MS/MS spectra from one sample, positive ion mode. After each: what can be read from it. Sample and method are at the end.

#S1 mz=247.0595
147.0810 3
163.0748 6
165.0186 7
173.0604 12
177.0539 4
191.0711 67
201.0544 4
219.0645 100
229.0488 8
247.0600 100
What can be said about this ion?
Composition C13H11O5+; not identified further. Eluted at 199 s.
Peak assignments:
  163.0748 C10H11O2+ loss of C3O3
  165.0186 C8H5O4+ loss of C5H6O
  173.0604 C11H9O2+ loss of C2H2O3
  191.0711 C11H11O3+ loss of C2O2
  219.0645 C12H11O4+ loss of CO
  229.0488 C13H9O4+ loss of H2O
  247.0600 C13H11O5+ precursor

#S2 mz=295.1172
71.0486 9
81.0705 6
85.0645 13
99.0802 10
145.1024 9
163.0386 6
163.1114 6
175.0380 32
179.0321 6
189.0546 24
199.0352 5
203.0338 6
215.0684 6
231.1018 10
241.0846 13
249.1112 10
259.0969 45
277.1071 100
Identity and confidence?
C15H19O6+; most likely C15H18O6 as [M+H]+. No structure assigned. Eluted at 189 s.
Peak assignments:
  71.0486 C4H7O+
  81.0705 C6H9+
  85.0645 C5H9O+
  99.0802 C6H11O+ loss of C9H8O5
  145.1024 C11H13+ loss of C4H6O6
  163.0386 C9H7O3+ loss of C6H12O3
  163.1114 C11H15O+ loss of C4H4O5
  175.0380 C10H7O3+ loss of C5H12O3
  189.0546 C11H9O3+ loss of C4H10O3
  231.1018 C14H15O3+ loss of CH2O2 + H2O
  241.0846 C15H13O3+ loss of 3 H2O
  249.1112 C14H17O4+ loss of CH2O2
  259.0969 C15H15O4+ loss of 2 H2O
  277.1071 C15H17O5+ loss of H2O

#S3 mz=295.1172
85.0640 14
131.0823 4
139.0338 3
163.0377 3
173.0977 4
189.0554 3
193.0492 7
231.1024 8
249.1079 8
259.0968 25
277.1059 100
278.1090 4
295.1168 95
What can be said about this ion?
C15H19O6+; most likely C15H18O6 as [M+H]+. No structure assigned. Eluted at 191 s.
Peak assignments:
  85.0640 C5H9O+
  193.0492 C10H9O4+ loss of C5H10O2
  231.1024 C14H15O3+ loss of CH2O2 + H2O
  259.0968 C15H15O4+ loss of 2 H2O
  277.1059 C15H17O5+ loss of H2O
  295.1168 C15H19O6+ precursor

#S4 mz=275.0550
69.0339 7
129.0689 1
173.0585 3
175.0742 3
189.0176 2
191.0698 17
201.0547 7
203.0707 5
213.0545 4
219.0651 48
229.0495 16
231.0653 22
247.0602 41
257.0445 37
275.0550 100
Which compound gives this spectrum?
C14H11O6+; most likely C14H10O6 as [M+H]+. No structure assigned. Eluted at 205 s.
Peak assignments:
  69.0339 C4H5O+
  191.0698 C11H11O3+ loss of C3O3
  201.0547 C12H9O3+ loss of C2H2O3
  203.0707 C12H11O3+ loss of C2O3
  213.0545 C13H9O3+ loss of CH2O3
  219.0651 C12H11O4+ loss of C2O2
  229.0495 C13H9O4+ loss of CH2O2
  231.0653 C13H11O4+ loss of CO2
  247.0602 C13H11O5+ loss of CO
  257.0445 C14H9O5+ loss of H2O
  275.0550 C14H11O6+ precursor
Ranked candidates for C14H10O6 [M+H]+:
  3,4,8,9-tetrahydroxy-1-methylbenzo[c]chromen-6-one, Cc1cc(O)c(O)c2oc(=O)c3cc(O)c(O)cc3c12 6%
  3,4,9,10-tetrahydroxy-8-methylbenzo[c]chromen-6-one, Cc1cc2c(=O)oc3c(O)c(O)ccc3c2c(O)c1O 4%
  1,2,3-trihydroxy-6-methoxyxanthen-9-one, COc1ccc2c(=O)c3c(O)c(O)c(O)cc3oc2c1 4%
  not listed 86%

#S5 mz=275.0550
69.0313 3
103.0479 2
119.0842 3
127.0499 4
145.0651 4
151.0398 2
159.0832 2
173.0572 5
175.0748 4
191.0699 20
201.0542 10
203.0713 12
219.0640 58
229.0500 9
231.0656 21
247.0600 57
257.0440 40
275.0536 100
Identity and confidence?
C14H11O6+; most likely C14H10O6 as [M+H]+. No structure assigned. Eluted at 197 s.
Peak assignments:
  145.0651 C10H9O+ loss of C4H2O5
  175.0748 C11H11O2+ loss of C3O4
  191.0699 C11H11O3+ loss of C3O3
  201.0542 C12H9O3+ loss of C2H2O3
  203.0713 C12H11O3+ loss of C2O3
  219.0640 C12H11O4+ loss of C2O2
  229.0500 C13H9O4+ loss of CH2O2
  231.0656 C13H11O4+ loss of CO2
  247.0600 C13H11O5+ loss of CO
  257.0440 C14H9O5+ loss of H2O
  275.0536 C14H11O6+ precursor
Ranked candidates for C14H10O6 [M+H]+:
  3,4,8,9-tetrahydroxy-1-methylbenzo[c]chromen-6-one, Cc1cc(O)c(O)c2oc(=O)c3cc(O)c(O)cc3c12 6%
  3,4,9,10-tetrahydroxy-8-methylbenzo[c]chromen-6-one, Cc1cc2c(=O)oc3c(O)c(O)ccc3c2c(O)c1O 4%
  1,2,3-trihydroxy-6-methoxyxanthen-9-one, COc1ccc2c(=O)c3c(O)c(O)c(O)cc3oc2c1 4%
  not listed 86%

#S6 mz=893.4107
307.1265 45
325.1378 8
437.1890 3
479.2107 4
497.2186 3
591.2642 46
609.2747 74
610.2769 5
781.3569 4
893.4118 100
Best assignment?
C39H62N6NaO16+; most likely C39H62N6O16 as [M+Na]+. No structure assigned. Eluted at 213 s.
Ranked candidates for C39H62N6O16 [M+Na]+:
  CC(=O)NC(CCCN(O)C(=O)C=C(C)CCOC(=O)C(CCCN(O)C(=O)C=C(C)CCOC(=O)C(CCCN(O)C(=O)C=C(C)CCO)NC(C)=O)NC(C)=O)C(=O)O (in silico) 22%
  not listed 78%

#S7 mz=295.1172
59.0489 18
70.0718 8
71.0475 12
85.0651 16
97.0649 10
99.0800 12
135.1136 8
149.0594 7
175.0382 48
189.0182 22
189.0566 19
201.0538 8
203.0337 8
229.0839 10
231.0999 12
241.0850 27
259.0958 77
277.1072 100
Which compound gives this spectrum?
C15H19O6+; most likely C15H18O6 as [M+H]+. No structure assigned. Eluted at 191 s.
Peak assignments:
  59.0489 C3H7O+
  85.0651 C5H9O+
  97.0649 C6H9O+ loss of C9H10O5
  99.0800 C6H11O+ loss of C9H8O5
  149.0594 C9H9O2+ loss of C6H10O4
  175.0382 C10H7O3+ loss of C5H12O3
  201.0538 C12H9O3+ loss of C3H10O3
  241.0850 C15H13O3+ loss of 3 H2O
  259.0958 C15H15O4+ loss of 2 H2O
  277.1072 C15H17O5+ loss of H2O

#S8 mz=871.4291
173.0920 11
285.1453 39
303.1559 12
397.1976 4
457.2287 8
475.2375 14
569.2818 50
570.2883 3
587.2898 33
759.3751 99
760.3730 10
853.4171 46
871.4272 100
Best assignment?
C39H63N6O16+; most likely C39H62N6O16 as [M+H]+. No structure assigned. Eluted at 214 s.
Peak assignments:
  173.0920 C7H13N2O3+
  759.3751 C33H55N6O14+ loss of C6H8O2
  853.4171 C39H61N6O15+ loss of H2O
  871.4272 C39H63N6O16+ precursor
Ranked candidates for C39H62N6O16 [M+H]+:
  CC(=O)NC(CCCN(O)C(=O)C=C(C)CCOC(=O)C(CCCN(O)C(=O)C=C(C)CCOC(=O)C(CCCN(O)C(=O)C=C(C)CCO)NC(C)=O)NC(C)=O)C(=O)O (in silico) 22%
  not listed 78%

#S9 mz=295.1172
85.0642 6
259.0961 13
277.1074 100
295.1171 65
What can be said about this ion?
C15H19O6+; most likely C15H18O6 as [M+H]+. No structure assigned. Eluted at 189 s.
Peak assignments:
  85.0642 C5H9O+
  259.0961 C15H15O4+ loss of 2 H2O
  277.1074 C15H17O5+ loss of H2O
  295.1171 C15H19O6+ precursor

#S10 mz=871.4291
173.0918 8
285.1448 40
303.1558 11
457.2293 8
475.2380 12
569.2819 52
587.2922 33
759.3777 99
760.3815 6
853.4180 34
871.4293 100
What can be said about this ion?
C39H63N6O16+; most likely C39H62N6O16 as [M+H]+. No structure assigned. Eluted at 213 s.
Peak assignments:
  173.0918 C7H13N2O3+
  853.4180 C39H61N6O15+ loss of H2O
  871.4293 C39H63N6O16+ precursor
Ranked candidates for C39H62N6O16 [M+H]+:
  CC(=O)NC(CCCN(O)C(=O)C=C(C)CCOC(=O)C(CCCN(O)C(=O)C=C(C)CCOC(=O)C(CCCN(O)C(=O)C=C(C)CCO)NC(C)=O)NC(C)=O)C(=O)O (in silico) 22%
  not listed 78%

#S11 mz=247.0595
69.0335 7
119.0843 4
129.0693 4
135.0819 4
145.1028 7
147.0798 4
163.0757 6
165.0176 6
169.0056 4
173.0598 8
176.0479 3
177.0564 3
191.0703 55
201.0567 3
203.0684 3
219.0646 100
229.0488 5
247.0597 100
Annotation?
Composition C13H11O5+; not identified further. Eluted at 203 s.
Peak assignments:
  69.0335 C4H5O+ loss of C9H6O4
  147.0798 C10H11O+ loss of C3O4
  163.0757 C10H11O2+ loss of C3O3
  165.0176 C8H5O4+ loss of C5H6O
  173.0598 C11H9O2+ loss of C2H2O3
  191.0703 C11H11O3+ loss of C2O2
  219.0646 C12H11O4+ loss of CO
  229.0488 C13H9O4+ loss of H2O
  247.0597 C13H11O5+ precursor

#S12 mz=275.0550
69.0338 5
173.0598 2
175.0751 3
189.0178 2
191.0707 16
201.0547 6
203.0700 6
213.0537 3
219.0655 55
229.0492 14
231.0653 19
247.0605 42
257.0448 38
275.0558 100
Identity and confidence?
C14H11O6+; most likely C14H10O6 as [M+H]+. No structure assigned. Eluted at 202 s.
Peak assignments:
  69.0338 C4H5O+
  173.0598 C11H9O2+ loss of C3H2O4
  175.0751 C11H11O2+ loss of C3O4
  191.0707 C11H11O3+ loss of C3O3
  201.0547 C12H9O3+ loss of C2H2O3
  203.0700 C12H11O3+ loss of C2O3
  213.0537 C13H9O3+ loss of CH2O3
  219.0655 C12H11O4+ loss of C2O2
  229.0492 C13H9O4+ loss of CH2O2
  231.0653 C13H11O4+ loss of CO2
  247.0605 C13H11O5+ loss of CO
  257.0448 C14H9O5+ loss of H2O
  275.0558 C14H11O6+ precursor
Ranked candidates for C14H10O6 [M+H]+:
  3,4,8,9-tetrahydroxy-1-methylbenzo[c]chromen-6-one, Cc1cc(O)c(O)c2oc(=O)c3cc(O)c(O)cc3c12 6%
  3,4,9,10-tetrahydroxy-8-methylbenzo[c]chromen-6-one, Cc1cc2c(=O)oc3c(O)c(O)ccc3c2c(O)c1O 4%
  1,2,3-trihydroxy-6-methoxyxanthen-9-one, COc1ccc2c(=O)c3c(O)c(O)c(O)cc3oc2c1 4%
  not listed 86%

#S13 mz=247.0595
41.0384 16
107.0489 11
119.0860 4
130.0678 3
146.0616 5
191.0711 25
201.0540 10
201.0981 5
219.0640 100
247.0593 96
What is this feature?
Composition C13H11O5+; not identified further. Eluted at 207 s.
Peak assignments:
  41.0384 C3H5+
  107.0489 C7H7O+ loss of C6H4O4
  191.0711 C11H11O3+ loss of C2O2
  201.0540 C12H9O3+ loss of CH2O2
  219.0640 C12H11O4+ loss of CO
  247.0593 C13H11O5+ precursor

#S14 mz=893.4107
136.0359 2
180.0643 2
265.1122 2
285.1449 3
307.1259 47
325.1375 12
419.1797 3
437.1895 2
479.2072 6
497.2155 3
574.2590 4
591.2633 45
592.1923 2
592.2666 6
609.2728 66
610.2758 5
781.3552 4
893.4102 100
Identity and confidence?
C39H62N6NaO16+; most likely C39H62N6O16 as [M+Na]+. No structure assigned. Eluted at 217 s.
Ranked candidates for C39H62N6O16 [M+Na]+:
  CC(=O)NC(CCCN(O)C(=O)C=C(C)CCOC(=O)C(CCCN(O)C(=O)C=C(C)CCOC(=O)C(CCCN(O)C(=O)C=C(C)CCO)NC(C)=O)NC(C)=O)C(=O)O (in silico) 22%
  not listed 78%

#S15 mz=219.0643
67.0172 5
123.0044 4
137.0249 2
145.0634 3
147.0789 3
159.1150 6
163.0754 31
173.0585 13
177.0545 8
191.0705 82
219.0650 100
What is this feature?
Composition C12H11O4+; not identified further. Eluted at 200 s.
Peak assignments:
  67.0172 C4H3O+ loss of C8H8O3
  163.0754 C10H11O2+ loss of C2O2
  177.0545 C10H9O3+ loss of C2H2O
  191.0705 C11H11O3+ loss of CO
  219.0650 C12H11O4+ precursor

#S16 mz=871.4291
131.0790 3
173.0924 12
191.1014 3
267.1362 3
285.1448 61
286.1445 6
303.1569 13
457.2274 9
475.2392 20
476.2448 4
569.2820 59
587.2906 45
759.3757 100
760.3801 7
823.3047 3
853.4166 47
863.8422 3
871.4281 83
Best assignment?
C39H63N6O16+; most likely C39H62N6O16 as [M+H]+. No structure assigned. Eluted at 216 s.
Peak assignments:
  173.0924 C7H13N2O3+
  286.1445 C17H20NO3+
  853.4166 C39H61N6O15+ loss of H2O
  871.4281 C39H63N6O16+ precursor
Ranked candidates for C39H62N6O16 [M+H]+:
  CC(=O)NC(CCCN(O)C(=O)C=C(C)CCOC(=O)C(CCCN(O)C(=O)C=C(C)CCOC(=O)C(CCCN(O)C(=O)C=C(C)CCO)NC(C)=O)NC(C)=O)C(=O)O (in silico) 22%
  not listed 78%

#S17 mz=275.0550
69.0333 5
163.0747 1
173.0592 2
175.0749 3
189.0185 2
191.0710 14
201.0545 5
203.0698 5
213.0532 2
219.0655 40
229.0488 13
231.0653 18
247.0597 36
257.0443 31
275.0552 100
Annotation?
C14H11O6+; most likely C14H10O6 as [M+H]+. No structure assigned. Eluted at 204 s.
Peak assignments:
  69.0333 C4H5O+
  173.0592 C11H9O2+ loss of C3H2O4
  175.0749 C11H11O2+ loss of C3O4
  191.0710 C11H11O3+ loss of C3O3
  201.0545 C12H9O3+ loss of C2H2O3
  203.0698 C12H11O3+ loss of C2O3
  219.0655 C12H11O4+ loss of C2O2
  229.0488 C13H9O4+ loss of CH2O2
  231.0653 C13H11O4+ loss of CO2
  247.0597 C13H11O5+ loss of CO
  257.0443 C14H9O5+ loss of H2O
  275.0552 C14H11O6+ precursor
Ranked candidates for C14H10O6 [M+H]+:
  3,4,8,9-tetrahydroxy-1-methylbenzo[c]chromen-6-one, Cc1cc(O)c(O)c2oc(=O)c3cc(O)c(O)cc3c12 6%
  3,4,9,10-tetrahydroxy-8-methylbenzo[c]chromen-6-one, Cc1cc2c(=O)oc3c(O)c(O)ccc3c2c(O)c1O 4%
  1,2,3-trihydroxy-6-methoxyxanthen-9-one, COc1ccc2c(=O)c3c(O)c(O)c(O)cc3oc2c1 4%
  not listed 86%

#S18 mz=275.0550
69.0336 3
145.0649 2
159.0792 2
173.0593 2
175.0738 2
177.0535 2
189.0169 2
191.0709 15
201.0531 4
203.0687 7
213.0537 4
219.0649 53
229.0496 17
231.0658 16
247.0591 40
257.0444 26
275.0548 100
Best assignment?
C14H11O6+; most likely C14H10O6 as [M+H]+. No structure assigned. Eluted at 208 s.
Peak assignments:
  69.0336 C4H5O+
  191.0709 C11H11O3+ loss of C3O3
  213.0537 C13H9O3+ loss of CH2O3
  219.0649 C12H11O4+ loss of C2O2
  229.0496 C13H9O4+ loss of CH2O2
  231.0658 C13H11O4+ loss of CO2
  247.0591 C13H11O5+ loss of CO
  257.0444 C14H9O5+ loss of H2O
  275.0548 C14H11O6+ precursor
Ranked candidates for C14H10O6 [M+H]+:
  3,4,8,9-tetrahydroxy-1-methylbenzo[c]chromen-6-one, Cc1cc(O)c(O)c2oc(=O)c3cc(O)c(O)cc3c12 6%
  3,4,9,10-tetrahydroxy-8-methylbenzo[c]chromen-6-one, Cc1cc2c(=O)oc3c(O)c(O)ccc3c2c(O)c1O 4%
  1,2,3-trihydroxy-6-methoxyxanthen-9-one, COc1ccc2c(=O)c3c(O)c(O)c(O)cc3oc2c1 4%
  not listed 86%

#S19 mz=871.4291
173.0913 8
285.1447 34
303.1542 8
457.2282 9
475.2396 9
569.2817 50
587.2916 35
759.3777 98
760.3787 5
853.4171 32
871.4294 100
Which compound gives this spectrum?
C39H63N6O16+; most likely C39H62N6O16 as [M+H]+. No structure assigned. Eluted at 210 s.
Peak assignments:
  853.4171 C39H61N6O15+ loss of H2O
  871.4294 C39H63N6O16+ precursor
Ranked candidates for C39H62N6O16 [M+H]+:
  CC(=O)NC(CCCN(O)C(=O)C=C(C)CCOC(=O)C(CCCN(O)C(=O)C=C(C)CCOC(=O)C(CCCN(O)C(=O)C=C(C)CCO)NC(C)=O)NC(C)=O)C(=O)O (in silico) 22%
  not listed 78%

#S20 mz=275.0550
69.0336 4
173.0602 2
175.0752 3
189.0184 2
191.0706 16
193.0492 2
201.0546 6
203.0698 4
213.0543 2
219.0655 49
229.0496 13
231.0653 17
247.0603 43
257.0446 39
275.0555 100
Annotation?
C14H11O6+; most likely C14H10O6 as [M+H]+. No structure assigned. Eluted at 200 s.
Peak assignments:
  69.0336 C4H5O+
  173.0602 C11H9O2+ loss of C3H2O4
  175.0752 C11H11O2+ loss of C3O4
  191.0706 C11H11O3+ loss of C3O3
  201.0546 C12H9O3+ loss of C2H2O3
  203.0698 C12H11O3+ loss of C2O3
  213.0543 C13H9O3+ loss of CH2O3
  219.0655 C12H11O4+ loss of C2O2
  229.0496 C13H9O4+ loss of CH2O2
  231.0653 C13H11O4+ loss of CO2
  247.0603 C13H11O5+ loss of CO
  257.0446 C14H9O5+ loss of H2O
  275.0555 C14H11O6+ precursor
Ranked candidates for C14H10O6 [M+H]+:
  3,4,8,9-tetrahydroxy-1-methylbenzo[c]chromen-6-one, Cc1cc(O)c(O)c2oc(=O)c3cc(O)c(O)cc3c12 6%
  3,4,9,10-tetrahydroxy-8-methylbenzo[c]chromen-6-one, Cc1cc2c(=O)oc3c(O)c(O)ccc3c2c(O)c1O 4%
  1,2,3-trihydroxy-6-methoxyxanthen-9-one, COc1ccc2c(=O)c3c(O)c(O)c(O)cc3oc2c1 4%
  not listed 86%

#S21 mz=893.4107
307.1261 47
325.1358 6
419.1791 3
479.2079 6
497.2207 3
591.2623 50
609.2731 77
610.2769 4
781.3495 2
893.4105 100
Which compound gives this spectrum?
C39H62N6NaO16+; most likely C39H62N6O16 as [M+Na]+. No structure assigned. Eluted at 214 s.
Ranked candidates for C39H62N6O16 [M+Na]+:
  CC(=O)NC(CCCN(O)C(=O)C=C(C)CCOC(=O)C(CCCN(O)C(=O)C=C(C)CCOC(=O)C(CCCN(O)C(=O)C=C(C)CCO)NC(C)=O)NC(C)=O)C(=O)O (in silico) 22%
  not listed 78%

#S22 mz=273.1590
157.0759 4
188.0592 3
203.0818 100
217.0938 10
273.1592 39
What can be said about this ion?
C16H21N2O2+; most likely C16H20N2O2 as [M+H]+. No structure assigned. Eluted at 230 s.
Peak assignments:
  203.0818 C11H11N2O2+ loss of C5H10
  273.1592 C16H21N2O2+ precursor
Ranked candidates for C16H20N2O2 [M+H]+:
  CC(C)CCOc1ccc2nc3n(c(=O)c2c1)CCC3 11%
  not listed 89%

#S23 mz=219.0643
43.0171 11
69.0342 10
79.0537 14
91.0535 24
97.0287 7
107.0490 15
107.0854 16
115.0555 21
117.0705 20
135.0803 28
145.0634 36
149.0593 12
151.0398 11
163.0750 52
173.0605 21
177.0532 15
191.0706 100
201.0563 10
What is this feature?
Composition C12H11O4+; not identified further. Eluted at 200 s.
Peak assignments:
  43.0171 C2H3O+ loss of C10H8O3
  69.0342 C4H5O+ loss of C8H6O3
  79.0537 C6H7+ loss of C6H4O4
  91.0535 C7H7+ loss of C5H4O4
  97.0287 C5H5O2+ loss of C7H6O2
  107.0490 C7H7O+ loss of C5H4O3
  117.0705 C9H9+ loss of C3H2O4
  135.0803 C9H11O+ loss of C3O3
  149.0593 C9H9O2+ loss of C3H2O2
  151.0398 C8H7O3+ loss of C4H4O
  163.0750 C10H11O2+ loss of C2O2
  173.0605 C11H9O2+ loss of CH2O2
  191.0706 C11H11O3+ loss of CO

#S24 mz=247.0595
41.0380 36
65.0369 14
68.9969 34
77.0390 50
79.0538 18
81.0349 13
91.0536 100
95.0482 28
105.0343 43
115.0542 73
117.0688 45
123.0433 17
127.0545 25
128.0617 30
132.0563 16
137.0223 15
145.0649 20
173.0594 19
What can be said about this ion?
Ion formula probably C13H11O5+. Eluted at 199 s.
Peak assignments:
  41.0380 C3H5+
  68.9969 C3HO2+ loss of C10H10O3
  77.0390 C6H5+ loss of C7H6O5
  79.0538 C6H7+ loss of C7H4O5
  91.0536 C7H7+ loss of C6H4O5
  95.0482 C6H7O+ loss of C7H4O4
  105.0343 C7H5O+ loss of C6H6O4
  115.0542 C9H7+ loss of C4H4O5
  123.0433 C7H7O2+ loss of C6H4O3
  127.0545 C10H7+ loss of C3H4O5
  128.0617 C10H8+•
  132.0563 C9H8O+•
  145.0649 C10H9O+ loss of C3H2O4
  173.0594 C11H9O2+ loss of C2H2O3

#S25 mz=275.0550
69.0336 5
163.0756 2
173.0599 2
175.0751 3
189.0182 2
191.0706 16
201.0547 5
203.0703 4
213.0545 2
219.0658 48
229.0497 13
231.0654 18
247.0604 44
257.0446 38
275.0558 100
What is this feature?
C14H11O6+; most likely C14H10O6 as [M+H]+. No structure assigned. Eluted at 201 s.
Peak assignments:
  69.0336 C4H5O+
  173.0599 C11H9O2+ loss of C3H2O4
  175.0751 C11H11O2+ loss of C3O4
  191.0706 C11H11O3+ loss of C3O3
  201.0547 C12H9O3+ loss of C2H2O3
  203.0703 C12H11O3+ loss of C2O3
  213.0545 C13H9O3+ loss of CH2O3
  219.0658 C12H11O4+ loss of C2O2
  229.0497 C13H9O4+ loss of CH2O2
  231.0654 C13H11O4+ loss of CO2
  247.0604 C13H11O5+ loss of CO
  257.0446 C14H9O5+ loss of H2O
  275.0558 C14H11O6+ precursor
Ranked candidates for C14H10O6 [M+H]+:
  3,4,8,9-tetrahydroxy-1-methylbenzo[c]chromen-6-one, Cc1cc(O)c(O)c2oc(=O)c3cc(O)c(O)cc3c12 6%
  3,4,9,10-tetrahydroxy-8-methylbenzo[c]chromen-6-one, Cc1cc2c(=O)oc3c(O)c(O)ccc3c2c(O)c1O 4%
  1,2,3-trihydroxy-6-methoxyxanthen-9-one, COc1ccc2c(=O)c3c(O)c(O)c(O)cc3oc2c1 4%
  not listed 86%

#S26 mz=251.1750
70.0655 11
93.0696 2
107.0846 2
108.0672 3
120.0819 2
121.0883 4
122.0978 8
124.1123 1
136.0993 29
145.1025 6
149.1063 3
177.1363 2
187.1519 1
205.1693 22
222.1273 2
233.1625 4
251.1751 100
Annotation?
C14H23N2O2+; most likely C14H22N2O2 as [M+H]+. No structure assigned. Eluted at 196 s.
Peak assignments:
  70.0655 C4H8N+ loss of C10H15NO2
  93.0696 C7H9+ loss of C7H14N2O2
  107.0846 C8H11+ loss of C6H12N2O2
  120.0819 C8H10N+ loss of C6H13NO2
  121.0883 C8H11N+•
  136.0993 C8H12N2+•
  205.1693 C13H21N2+ loss of CH2O2
  251.1751 C14H23N2O2+ precursor

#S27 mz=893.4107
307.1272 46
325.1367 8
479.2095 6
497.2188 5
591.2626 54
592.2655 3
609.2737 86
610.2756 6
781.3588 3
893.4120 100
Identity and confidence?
C39H62N6NaO16+; most likely C39H62N6O16 as [M+Na]+. No structure assigned. Eluted at 216 s.
Ranked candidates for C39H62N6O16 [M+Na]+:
  CC(=O)NC(CCCN(O)C(=O)C=C(C)CCOC(=O)C(CCCN(O)C(=O)C=C(C)CCOC(=O)C(CCCN(O)C(=O)C=C(C)CCO)NC(C)=O)NC(C)=O)C(=O)O (in silico) 22%
  not listed 78%

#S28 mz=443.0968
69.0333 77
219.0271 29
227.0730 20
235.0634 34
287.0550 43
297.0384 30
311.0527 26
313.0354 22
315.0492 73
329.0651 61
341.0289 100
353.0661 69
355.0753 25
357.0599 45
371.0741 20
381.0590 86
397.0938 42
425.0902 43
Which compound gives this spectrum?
C22H19O10+; most likely C22H18O10 as [M+H]+. No structure assigned. Eluted at 188 s.
Peak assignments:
  69.0333 C4H5O+
  287.0550 C15H11O6+ loss of C7H8O4
  297.0384 C16H9O6+ loss of C6H10O4
  313.0354 C16H9O7+ loss of C6H10O3
  315.0492 C16H11O7+ loss of C6H8O3
  329.0651 C17H13O7+ loss of C5H6O3
  341.0289 C17H9O8+ loss of C5H10O2
  353.0661 C19H13O7+ loss of C3H6O3
  357.0599 C18H13O8+ loss of C4H6O2
  371.0741 C19H15O8+ loss of C3H4O2
  381.0590 C20H13O8+ loss of C2H6O2
  397.0938 C21H17O8+ loss of CH2O2

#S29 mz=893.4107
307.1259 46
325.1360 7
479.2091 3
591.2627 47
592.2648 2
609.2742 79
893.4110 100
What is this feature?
C39H62N6NaO16+; most likely C39H62N6O16 as [M+Na]+. No structure assigned. Eluted at 212 s.
Ranked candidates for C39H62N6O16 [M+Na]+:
  CC(=O)NC(CCCN(O)C(=O)C=C(C)CCOC(=O)C(CCCN(O)C(=O)C=C(C)CCOC(=O)C(CCCN(O)C(=O)C=C(C)CCO)NC(C)=O)NC(C)=O)C(=O)O (in silico) 22%
  not listed 78%

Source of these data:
Organism or sample type: Penicillium atrosanguineum
Instrument: 6545 Q-TOF LC/MS
Preparation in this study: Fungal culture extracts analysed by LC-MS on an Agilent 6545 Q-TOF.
Study: Phoenicin switch: Penicillium atrosanguineum on various growth media
